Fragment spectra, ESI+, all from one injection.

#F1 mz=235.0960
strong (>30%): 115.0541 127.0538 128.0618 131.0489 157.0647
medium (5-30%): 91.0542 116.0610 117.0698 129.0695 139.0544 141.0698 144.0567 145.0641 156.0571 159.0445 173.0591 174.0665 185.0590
Composition C13H15O4+; not identified further. Confidence 1.00. RT 5.3 min.

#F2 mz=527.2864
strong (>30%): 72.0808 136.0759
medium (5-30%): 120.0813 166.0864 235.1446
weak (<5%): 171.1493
Composition C28H39N4O6+; not identified further. Confidence 1.00. RT 6.3 min.

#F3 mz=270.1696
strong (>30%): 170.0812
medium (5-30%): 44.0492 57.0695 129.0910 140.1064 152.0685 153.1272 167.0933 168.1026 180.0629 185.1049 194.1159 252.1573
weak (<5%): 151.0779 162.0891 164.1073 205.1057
Fragment formulas: 170.0812 C8H12NO3+, 168.1026 C9H14NO2+, 140.1064 C8H14NO+, 129.0910 C7H13O2+, 57.0695 C4H9+, 44.0492 C2H6N+. Ion formula probably C14H24NO4+. Confidence 0.79. RT 3.6 min.

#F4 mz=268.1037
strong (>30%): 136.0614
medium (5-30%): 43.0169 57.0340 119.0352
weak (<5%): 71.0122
Adenosine, C10H13N5O4, [M+H]+, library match (level 2). SMILES Nc1ncnc2c1ncn2C1OC(CO)C(O)C1O. Belongs to Nucleosides, nucleotides, and analogues > Purine nucleosides. RT 1.8 min.

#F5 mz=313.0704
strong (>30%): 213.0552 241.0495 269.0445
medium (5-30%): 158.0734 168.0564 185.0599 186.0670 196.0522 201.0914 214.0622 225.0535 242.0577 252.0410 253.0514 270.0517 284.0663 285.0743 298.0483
Tentative: Aflatoxin b1 (C17H12O6, [M+H]+), O1c2cc(OC)c3c4c(c(=O)oc3c2C2C=COC12)C(=O)CC4, or a close isomer. Belongs to Coumarins and derivatives. RT 7.6 min.

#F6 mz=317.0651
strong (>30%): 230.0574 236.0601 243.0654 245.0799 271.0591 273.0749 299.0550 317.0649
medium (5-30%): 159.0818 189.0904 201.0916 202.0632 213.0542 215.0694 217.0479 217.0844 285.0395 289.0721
Composition C16H13O7+; not identified further. Confidence 1.00. RT 6.6 min.

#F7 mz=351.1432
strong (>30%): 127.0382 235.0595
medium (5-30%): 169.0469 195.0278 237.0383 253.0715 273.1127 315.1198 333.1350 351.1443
Likely formula C18H22O7 ([M+H]+, ion C18H23O7+). Confidence 0.94. RT 6.5 min.

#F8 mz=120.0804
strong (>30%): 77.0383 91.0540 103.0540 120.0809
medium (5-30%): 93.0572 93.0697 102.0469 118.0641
Composition C8H10N+; not identified further. Possibly formed in the source. Confidence 1.00. RT 2.2 min.

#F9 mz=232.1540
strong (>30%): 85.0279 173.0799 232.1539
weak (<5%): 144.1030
Composition C11H22NO4+; not identified further. Confidence 1.00. RT 2.3 min.

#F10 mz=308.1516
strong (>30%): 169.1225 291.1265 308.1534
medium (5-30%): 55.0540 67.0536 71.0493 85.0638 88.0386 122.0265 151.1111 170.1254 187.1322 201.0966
Composition C13H26NO5S+; not identified further. Class: Carboxylic acids and derivatives. Confidence 0.98. RT 3.3 min.

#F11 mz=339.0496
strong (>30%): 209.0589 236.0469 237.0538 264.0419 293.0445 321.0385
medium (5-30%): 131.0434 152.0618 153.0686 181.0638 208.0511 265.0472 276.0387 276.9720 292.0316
Likely formula C18H10O7 ([M+H]+, ion C18H11O7+). Confidence 0.96. RT 8.3 min.

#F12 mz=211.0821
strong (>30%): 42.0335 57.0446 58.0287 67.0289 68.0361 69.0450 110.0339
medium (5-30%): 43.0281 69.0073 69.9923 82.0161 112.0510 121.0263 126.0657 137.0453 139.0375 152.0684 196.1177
Main product ions: 69.0450 C3H5N2+, 67.0289 C3H3N2+, 57.0446 C2H5N2+. Likely formula C8H10N4O3 ([M+H]+, ion C8H11N4O3+). Class: Imidazopyrimidines. Confidence 0.90. RT 3.0 min.
Structure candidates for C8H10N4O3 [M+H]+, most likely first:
  1,3,7-trimethyluric acid, Cn1c(=O)c2c(nc(O)n2C)n(C)c1=O, p=0.26
  8-methoxy-1,3-dimethyl-7H-purine-2,6-dione, COc1nc2c([nH]1)c(=O)n(C)c(=O)n2C, p=0.08
  1,3,9-trimethyluric acid, Cn1c(=O)c2[nH]c(=O)n(C)c2n(C)c1=O, p=0.07
  2-methoxy-1,7-dimethyl-9H-purine-6,8-dione, COc1nc2nc(O)n(C)c2c(=O)n1C (in silico), p=0.03
  none of these, p=0.56

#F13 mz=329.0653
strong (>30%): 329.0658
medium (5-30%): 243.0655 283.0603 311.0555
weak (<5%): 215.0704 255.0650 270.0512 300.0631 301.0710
Peaks explained: 311.0555 C17H11O6+, 301.0710 C16H13O6+, 283.0603 C16H11O5+, 243.0655 C14H11O4+. Composition C17H13O7+; not identified further. Class: Coumarins and derivatives. Confidence 1.00. RT 7.2 min.

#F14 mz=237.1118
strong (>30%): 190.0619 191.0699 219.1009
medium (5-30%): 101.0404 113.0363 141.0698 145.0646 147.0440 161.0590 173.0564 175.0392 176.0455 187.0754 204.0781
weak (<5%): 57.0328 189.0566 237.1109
Likely formula C13H16O4 ([M+H]+, ion C13H17O4+). Confidence 0.93. RT 8.3 min.

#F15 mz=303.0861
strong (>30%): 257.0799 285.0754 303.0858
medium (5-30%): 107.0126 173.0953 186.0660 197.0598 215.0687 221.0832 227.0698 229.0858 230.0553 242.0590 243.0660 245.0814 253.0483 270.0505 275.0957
Fragments: 285.0754 C16H13O5+, 257.0799 C15H13O4+. Composition C16H15O6+; not identified further. Confidence 1.00. RT 6.9 min.

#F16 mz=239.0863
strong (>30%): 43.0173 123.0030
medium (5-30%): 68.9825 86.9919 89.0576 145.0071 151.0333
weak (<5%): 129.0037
No annotation. RT 3.9 min.

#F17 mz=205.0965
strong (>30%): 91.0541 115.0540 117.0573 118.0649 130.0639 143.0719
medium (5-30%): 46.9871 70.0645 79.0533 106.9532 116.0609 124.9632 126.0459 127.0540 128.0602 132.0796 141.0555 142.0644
Likely formula C11H12N2O2 ([M+H]+, ion C11H13N2O2+). Confidence 0.95. RT 2.8 min.
Structure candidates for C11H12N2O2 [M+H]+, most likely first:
  Tryptophan, NC(Cc1c[nH]c2ccccc12)C(=O)O, p=0.30
  none of these, p=0.70

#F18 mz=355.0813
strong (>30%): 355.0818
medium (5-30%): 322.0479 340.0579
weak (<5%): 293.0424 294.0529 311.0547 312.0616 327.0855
Peaks explained: 327.0855 C18H15O6+, 311.0547 C17H11O6+. Likely formula C19H14O7 ([M+H]+, ion C19H15O7+). Confidence 0.97. RT 6.7 min.
Structure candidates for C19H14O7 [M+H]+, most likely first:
  COc1c2c(c3oc4cccc(O)c4c(=O)c3c1OC)C1C=COC1O2, p=0.16
  COc1ccc(O)c2c(=O)c3c(OC)c4c(cc3oc12)C1C=COC1O4, p=0.07
  COc1cccc2oc3c4c(c(O)c(OC)c3c(=O)c12)OC1OC=CC41 (in silico), p=0.06
  COc1c(O)ccc2oc3c4c(cc(OC)c3c(=O)c12)OC1OC=CC41 (in silico), p=0.04
  none of these, p=0.67

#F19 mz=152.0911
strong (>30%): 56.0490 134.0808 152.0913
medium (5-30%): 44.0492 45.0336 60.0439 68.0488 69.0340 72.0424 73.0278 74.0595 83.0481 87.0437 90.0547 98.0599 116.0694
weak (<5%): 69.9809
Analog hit: Kanosamine | NC(C(O)C=O)C(O)C(O)CO | [M+H]+ | delta -27.9949 | -CO. That gives C5H13NO4 ([M+H]+). The scaffold is a hypothesis. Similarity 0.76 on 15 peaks. RT 1.5 min.

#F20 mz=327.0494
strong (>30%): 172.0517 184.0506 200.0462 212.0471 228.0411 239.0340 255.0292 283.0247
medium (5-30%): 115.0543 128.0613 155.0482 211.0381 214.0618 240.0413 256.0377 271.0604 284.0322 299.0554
Main product ions: 299.0554 C16H11O6+, 271.0604 C15H11O5+, 211.0381 C13H7O3+, 155.0482 C11H7O+, 115.0543 C9H7+. Likely formula C17H10O7 ([M+H]+, ion C17H11O7+). Confidence 0.95. RT 7.5 min.
Structure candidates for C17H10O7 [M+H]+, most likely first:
  COc1cc2c(c3oc(=O)c4c(c13)CC(=O)C4=O)C1C=COC1O2 (in silico), p=0.10
  COc1cc2oc3occc3c2c2oc(=O)c3c(c12)CCOC3=O, p=0.06
  Tephrosol, COc1cc2c(cc1O)oc(=O)c1c3cc4c(cc3oc21)OCO4, p=0.04
  2-Hydroxyflemichapparin C, COc1cc2oc(=O)c3c4cc5c(cc4oc3c2cc1O)OCO5, p=0.03
  Sophoracoumestan B, COc1c(O)ccc2c1oc(=O)c1c3cc4c(cc3oc21)OCO4, p=0.03
  none of these, p=0.74

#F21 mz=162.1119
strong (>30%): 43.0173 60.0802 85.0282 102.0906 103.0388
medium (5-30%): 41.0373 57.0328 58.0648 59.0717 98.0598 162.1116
Composition C7H16NO3+; not identified further. Class: Organonitrogen compounds. Confidence 1.00. RT 1.5 min.

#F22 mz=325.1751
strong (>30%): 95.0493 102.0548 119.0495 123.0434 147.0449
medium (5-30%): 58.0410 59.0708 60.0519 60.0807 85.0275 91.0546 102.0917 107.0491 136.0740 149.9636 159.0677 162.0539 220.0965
Composition C16H25N2O5+; not identified further. Confidence 0.91. RT 2.1 min.
Structure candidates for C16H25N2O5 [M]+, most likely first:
  C[N+](C)(C)CC(O)CC(=O)NC(Cc1ccc(O)cc1)C(=O)O (in silico), p=0.22
  none of these, p=0.78

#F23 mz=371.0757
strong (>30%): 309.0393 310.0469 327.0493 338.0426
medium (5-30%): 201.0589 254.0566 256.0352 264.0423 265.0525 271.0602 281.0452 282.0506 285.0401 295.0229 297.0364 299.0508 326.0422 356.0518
Main product ions: 327.0493 C17H11O7+, 309.0393 C17H9O6+. Likely formula C19H14O8 ([M+H]+, ion C19H15O8+). Confidence 0.97. RT 5.9 min.

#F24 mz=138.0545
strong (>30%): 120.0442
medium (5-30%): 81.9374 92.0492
Main product ions: 120.0442 C7H6NO+, 92.0492 C6H6N+. Composition C7H8NO2+; not identified further. Confidence 1.00. RT 4.6 min.

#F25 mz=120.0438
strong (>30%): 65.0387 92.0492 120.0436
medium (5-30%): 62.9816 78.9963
[M+H-H2O]+ of C7H7NO2: 2-Aminobenzoic acid, Nc1ccccc1C(=O)O. Confidence 0.93. RT 4.6 min.
Structure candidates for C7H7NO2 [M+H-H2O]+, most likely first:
  2-Aminobenzoic acid, Nc1ccccc1C(=O)O, p=0.93
  none of these, p=0.07

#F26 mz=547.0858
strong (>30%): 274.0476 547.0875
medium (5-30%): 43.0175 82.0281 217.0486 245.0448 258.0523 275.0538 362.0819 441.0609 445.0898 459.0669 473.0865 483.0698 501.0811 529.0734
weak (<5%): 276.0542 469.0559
Main product ions: 501.0811 C27H17O10+, 473.0865 C26H17O9+, 245.0448 C13H9O5+. Composition C28H19O12+; not identified further. Class: Naphthopyrans. Confidence 1.00. RT 7.0 min.

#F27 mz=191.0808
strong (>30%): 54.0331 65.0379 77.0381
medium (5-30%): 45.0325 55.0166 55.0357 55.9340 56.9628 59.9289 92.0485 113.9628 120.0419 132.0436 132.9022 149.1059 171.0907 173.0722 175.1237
Main product ions: 132.0436 C8H6NO+, 77.0381 C6H5+, 65.0379 C5H5+, 54.0331 C3H4N+. Likely formula C10H10N2O2 ([M+H]+, ion C10H11N2O2+). Confidence 0.95. RT 3.6 min.
Structure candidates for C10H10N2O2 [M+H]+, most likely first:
  2-[(1S)-1-hydroxyethyl]-1H-quinazolin-4-one, CC(O)c1nc(O)c2ccccc2n1, p=0.45
  none of these, p=0.55

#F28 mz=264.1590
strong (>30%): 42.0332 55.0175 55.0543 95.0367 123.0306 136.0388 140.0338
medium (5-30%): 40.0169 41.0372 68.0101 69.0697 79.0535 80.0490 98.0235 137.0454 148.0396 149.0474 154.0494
Likely formula C15H21NO3 ([M+H]+, ion C15H22NO3+). Confidence 0.93. RT 6.6 min.
Structure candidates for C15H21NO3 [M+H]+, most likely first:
  Pyridoxatin, C=CC1CC(C)CC(C)C1c1c(O)ccn(O)c1=O, p=0.48
  C=C(C)C1CCC(C)CC1c1c(O)ccn(O)c1=O, p=0.06
  CC1CCC2C(C1)c1c(ccn(O)c1=O)OC2(C)C, p=0.06
  none of these, p=0.40

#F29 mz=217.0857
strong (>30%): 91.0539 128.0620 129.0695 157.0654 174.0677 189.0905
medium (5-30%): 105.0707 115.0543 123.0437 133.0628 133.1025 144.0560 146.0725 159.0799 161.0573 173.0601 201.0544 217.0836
Fragment formulas: 189.0905 C12H13O2+, 173.0601 C11H9O2+, 157.0654 C11H9O+, 129.0695 C10H9+, 115.0543 C9H7+, 91.0539 C7H7+. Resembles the [M+H-H2O]+ spectrum of 3,4-Dimethoxycinnamic acid (COc1ccc(C=CC(=O)O)cc1OC, m/z 191.0703); the precursor differs by +C2H2. That gives C13H13O3+. Treat the relationship as a lead only. RT 5.7 min.

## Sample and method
Species: Aspergillus section Flavi
Mass spectrometer: Agilent Quadrupole Time-of-Flight LC/MS
Study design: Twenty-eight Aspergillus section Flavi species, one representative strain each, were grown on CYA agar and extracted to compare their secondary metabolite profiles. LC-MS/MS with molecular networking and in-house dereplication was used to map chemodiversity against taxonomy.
Extract: isopropanol:ethyl acetate (1:3) with 1% formic acid
Material: agar culture plugs
Medium: Czapek yeast agar (CYA)
Time: 7 days
Dataset: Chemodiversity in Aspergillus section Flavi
